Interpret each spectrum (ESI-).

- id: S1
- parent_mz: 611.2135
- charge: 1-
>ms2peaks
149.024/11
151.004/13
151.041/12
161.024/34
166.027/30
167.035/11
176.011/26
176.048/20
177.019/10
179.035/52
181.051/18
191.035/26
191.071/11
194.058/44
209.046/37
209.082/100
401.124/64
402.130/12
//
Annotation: Main product ions: 401.124 C21H21O8-, 209.082 C11H13O4-. Composition C32H35O12-; not identified further. Collision energy 27.5.

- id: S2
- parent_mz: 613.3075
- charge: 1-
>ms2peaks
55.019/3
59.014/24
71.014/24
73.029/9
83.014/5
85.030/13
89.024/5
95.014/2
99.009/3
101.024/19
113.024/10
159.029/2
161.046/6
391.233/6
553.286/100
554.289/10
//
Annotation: Peaks explained: 553.286 C25H45O13-, 71.014 C3H3O2-, 59.014 C2H3O2-. Composition C27H49O15-; not identified further. Collision energy 27.5.

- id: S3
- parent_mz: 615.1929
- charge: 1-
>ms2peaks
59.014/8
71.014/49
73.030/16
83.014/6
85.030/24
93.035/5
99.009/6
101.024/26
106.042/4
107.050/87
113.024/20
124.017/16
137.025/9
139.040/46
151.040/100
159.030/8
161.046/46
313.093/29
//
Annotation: Peaks explained: 313.093 C14H17O8-, 161.046 C6H9O5-, 151.040 C8H7O3-, 139.040 C7H7O3-, 107.050 C7H7O-, 71.014 C3H3O2-. Best ion formula, uncertain: C27H35O16-. Collision energy 27.5.

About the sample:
Study organism: Zanthoxylum armatum
Mass spectrometer: Q Exactive
Data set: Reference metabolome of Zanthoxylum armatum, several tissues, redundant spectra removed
